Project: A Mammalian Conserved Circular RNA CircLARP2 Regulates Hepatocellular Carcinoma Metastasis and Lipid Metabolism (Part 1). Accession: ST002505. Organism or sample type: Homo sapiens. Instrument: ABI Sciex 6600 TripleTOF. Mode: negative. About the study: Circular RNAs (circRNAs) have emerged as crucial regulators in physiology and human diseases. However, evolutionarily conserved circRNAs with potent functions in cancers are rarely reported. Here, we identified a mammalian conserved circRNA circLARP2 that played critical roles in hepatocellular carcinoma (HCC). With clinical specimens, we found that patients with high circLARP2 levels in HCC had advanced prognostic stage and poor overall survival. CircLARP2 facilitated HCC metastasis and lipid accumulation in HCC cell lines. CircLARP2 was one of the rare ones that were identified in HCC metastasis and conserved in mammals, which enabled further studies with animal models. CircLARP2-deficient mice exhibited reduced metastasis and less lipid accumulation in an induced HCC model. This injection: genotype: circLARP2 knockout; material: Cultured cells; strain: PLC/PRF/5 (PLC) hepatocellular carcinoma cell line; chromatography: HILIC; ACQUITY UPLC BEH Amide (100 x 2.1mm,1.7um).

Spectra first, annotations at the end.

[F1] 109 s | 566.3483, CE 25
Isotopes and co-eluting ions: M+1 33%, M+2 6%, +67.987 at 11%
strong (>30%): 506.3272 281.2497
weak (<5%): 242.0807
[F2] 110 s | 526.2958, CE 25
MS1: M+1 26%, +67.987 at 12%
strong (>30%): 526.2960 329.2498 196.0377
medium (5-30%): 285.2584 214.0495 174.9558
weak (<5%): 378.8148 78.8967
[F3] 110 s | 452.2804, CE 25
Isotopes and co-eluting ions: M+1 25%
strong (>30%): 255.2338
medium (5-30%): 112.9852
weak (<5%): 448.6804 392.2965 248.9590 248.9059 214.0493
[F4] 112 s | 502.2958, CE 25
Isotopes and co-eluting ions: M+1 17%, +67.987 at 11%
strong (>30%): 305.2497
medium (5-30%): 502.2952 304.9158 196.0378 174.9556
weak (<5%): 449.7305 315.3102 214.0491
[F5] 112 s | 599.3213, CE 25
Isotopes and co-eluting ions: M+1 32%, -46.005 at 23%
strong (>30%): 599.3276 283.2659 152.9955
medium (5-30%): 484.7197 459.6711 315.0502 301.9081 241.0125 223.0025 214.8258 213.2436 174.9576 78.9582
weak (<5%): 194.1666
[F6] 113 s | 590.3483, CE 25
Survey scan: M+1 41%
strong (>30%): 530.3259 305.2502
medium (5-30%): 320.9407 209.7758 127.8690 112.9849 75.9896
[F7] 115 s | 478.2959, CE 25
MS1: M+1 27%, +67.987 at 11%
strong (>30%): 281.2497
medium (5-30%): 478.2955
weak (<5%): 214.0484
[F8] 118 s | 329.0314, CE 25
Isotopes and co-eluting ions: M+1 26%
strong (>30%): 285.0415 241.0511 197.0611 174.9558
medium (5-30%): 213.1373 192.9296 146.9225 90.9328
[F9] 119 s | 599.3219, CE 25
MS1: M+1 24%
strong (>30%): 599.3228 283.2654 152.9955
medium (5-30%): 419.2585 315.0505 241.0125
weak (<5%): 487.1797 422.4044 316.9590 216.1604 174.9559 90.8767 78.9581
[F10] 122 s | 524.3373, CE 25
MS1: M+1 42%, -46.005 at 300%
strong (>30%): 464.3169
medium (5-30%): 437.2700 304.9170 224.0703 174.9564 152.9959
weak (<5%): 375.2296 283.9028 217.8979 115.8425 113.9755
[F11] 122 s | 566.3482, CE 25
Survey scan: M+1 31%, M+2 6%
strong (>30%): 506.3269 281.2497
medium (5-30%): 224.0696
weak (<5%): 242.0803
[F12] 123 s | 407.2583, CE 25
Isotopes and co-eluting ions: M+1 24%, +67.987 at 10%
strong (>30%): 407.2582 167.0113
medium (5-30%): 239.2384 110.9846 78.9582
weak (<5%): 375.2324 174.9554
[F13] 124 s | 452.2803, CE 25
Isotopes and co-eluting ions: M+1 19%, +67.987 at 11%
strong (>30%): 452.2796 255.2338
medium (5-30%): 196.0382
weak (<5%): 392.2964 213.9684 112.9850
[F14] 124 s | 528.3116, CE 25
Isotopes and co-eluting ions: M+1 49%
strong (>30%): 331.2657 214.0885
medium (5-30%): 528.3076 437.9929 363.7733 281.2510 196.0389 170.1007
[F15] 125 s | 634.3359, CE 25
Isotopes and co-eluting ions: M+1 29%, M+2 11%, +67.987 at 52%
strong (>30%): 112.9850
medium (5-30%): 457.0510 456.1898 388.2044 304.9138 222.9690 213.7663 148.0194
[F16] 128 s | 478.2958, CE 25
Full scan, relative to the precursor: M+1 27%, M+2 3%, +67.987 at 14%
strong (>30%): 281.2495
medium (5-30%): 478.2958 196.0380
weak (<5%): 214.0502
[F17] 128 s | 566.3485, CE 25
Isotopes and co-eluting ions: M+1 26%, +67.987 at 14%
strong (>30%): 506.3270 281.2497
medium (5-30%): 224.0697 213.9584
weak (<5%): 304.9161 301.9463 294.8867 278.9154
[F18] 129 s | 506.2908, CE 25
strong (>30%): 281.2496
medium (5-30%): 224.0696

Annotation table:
F1 (566.3483): Likely formula C26H52NO7P ([M+HCOO]-, ion C27H53NO9P-). Confidence 0.99.
Peak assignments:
281.2497 C18H33O2-
506.3272 C25H49NO7P- (loss of C2H4O2)
F2 (526.2958): [M-H]- of LPE 22:5, C27H46NO7P (rule-based lipid annotation).
Peak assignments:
196.0377 C5H11NO5P-
214.0495 C5H13NO6P-
329.2498 C22H33O2-
526.2960 precursor
F3 (452.2804): LPE 16:0, C21H44NO7P, [M-H]-; lysophosphatidylethanolamine by its class-specific fragments.
Peak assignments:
255.2338 C16H31O2-
F4 (502.2958): Lipid: LPE 20:3 (C25H46NO7P, [M-H]-).
Peak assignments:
196.0378 C5H11NO5P-
305.2497 C20H33O2-
502.2952 precursor
F5 (599.3213): Lipid: LPI 18:0 (C27H53O12P, [M-H]-).
Peak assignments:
152.9955 C3H6O5P-
223.0025 C6H8O7P-
241.0125 C6H10O8P-
283.2659 C18H35O2-
315.0502 C9H16O10P-
599.3276 precursor
F6 (590.3483): [M+HCOO]- of LPC 20:3, C28H52NO7P (rule-based lipid annotation).
Peak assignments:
305.2502 C20H33O2-
530.3259 C27H49NO7P- (loss of C2H4O2)
F7 (478.2959): Level 3: LPE 18:1 | C23H46NO7P | [M-H]-.
Peak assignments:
281.2497 C18H33O2-
478.2955 precursor
F8 (329.0314): Likely formula C16H10O8 ([M-H]-, ion C16H9O8-).
Structure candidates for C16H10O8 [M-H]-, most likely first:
4-(3,4-dicarboxyphenyl)phthalic acid, O=C(O)c1ccc(-c2ccc(C(=O)O)c(C(=O)O)c2)cc1C(=O)O: 0.35
5-(3,5-dicarboxyphenyl)benzene-1,3-dicarboxylic acid, O=C(O)c1cc(C(=O)O)cc(-c2cc(C(=O)O)cc(C(=O)O)c2)c1: 0.17
4-(2,4-dicarboxyphenyl)benzene-1,3-dicarboxylic acid, O=C(O)c1ccc(-c2ccc(C(=O)O)cc2C(=O)O)c(C(=O)O)c1: 0.04
3-(3,4-dicarboxyphenyl)phthalic acid, O=C(O)c1ccc(-c2cccc(C(=O)O)c2C(=O)O)cc1C(=O)O: 0.03
2-(2,5-dicarboxyphenyl)terephthalic acid, O=C(O)c1ccc(C(=O)O)c(-c2cc(C(=O)O)ccc2C(=O)O)c1: 0.03
other: 0.38
Peak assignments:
197.0611 C13H9O2-
241.0511 C14H9O4- (loss of C2O4)
285.0415 C15H9O6- (loss of CO2)
F9 (599.3219): lysophosphatidylinositol; LPI 18:0; C27H53O12P; [M-H]-.
Peak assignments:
152.9955 C3H6O5P-
241.0125 C6H10O8P-
283.2654 C18H35O2-
315.0505 C9H16O10P-
419.2585 C21H40O6P-
599.3228 precursor
F10 (524.3373): The ion is C25H51NO8P-. Likely class: Glycerophospholipids.
Peak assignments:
152.9959 C3H6O5P-
224.0703 C7H15NO5P-
437.2700 C21H42O7P- (loss of C4H9NO)
464.3169 C23H47NO6P- (loss of C2H4O2)
F11 (566.3482): Likely formula C26H52NO7P ([M+HCOO]-, ion C27H53NO9P-). Likely class: Glycerophospholipids.
Peak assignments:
224.0696 C7H15NO5P-
281.2497 C18H33O2-
506.3269 C25H49NO7P- (loss of C2H4O2)
F12 (407.2583): The ion is C20H40O6P-. Confidence 0.95.
Peak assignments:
110.9846 CH4O4P-
167.0113 C4H8O5P-
239.2384 C16H31O-
375.2324 C19H36O5P- (loss of CH4O)
407.2582 precursor
F13 (452.2803): LPE 16:0, C21H44NO7P, [M-H]-; lysophosphatidylethanolamine by its class-specific fragments.
Peak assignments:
196.0382 C5H11NO5P-
255.2338 C16H31O2-
452.2796 precursor
F14 (528.3116): [M-H]- of LPE 22:4, C27H48NO7P (rule-based lipid annotation).
Peak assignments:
196.0389 C5H11NO5P-
214.0885 C13H12NO2-
331.2657 C22H35O2-
528.3076 precursor
F15 (634.3359): The ion is C28H54NNaO11P-. This ion alone may not settle the call.
Peak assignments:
112.9850 C2H2NaO4-
F16 (478.2958): Level 3: LPE 18:1 | C23H46NO7P | [M-H]-.
Peak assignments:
196.0380 C5H11NO5P-
281.2495 C18H33O2-
478.2958 precursor
F17 (566.3485): LPC 18:1, C26H52NO7P, [M+HCOO]-; lysophosphatidylcholine by its class-specific fragments.
Peak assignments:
224.0697 C7H15NO5P-
281.2497 C18H33O2-
506.3270 C25H49NO7P- (loss of C2H4O2)
F18 (506.2908): Likely formula C24H46NO8P ([M-H]-, ion C24H45NO8P-). Confidence 0.97.
Structure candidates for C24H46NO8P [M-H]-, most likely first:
CCCCCCCCC=CCCCCCCCC(=O)OCC(COP(=O)(O)OCCN)OC=O (in silico): 0.15
CCCCCCCCC=CCCCCCCCC(=O)OC(COC=O)COP(=O)(O)OCCN (in silico): 0.08
other: 0.77
Peak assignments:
224.0696 C7H15NO5P-
281.2496 C18H33O2-
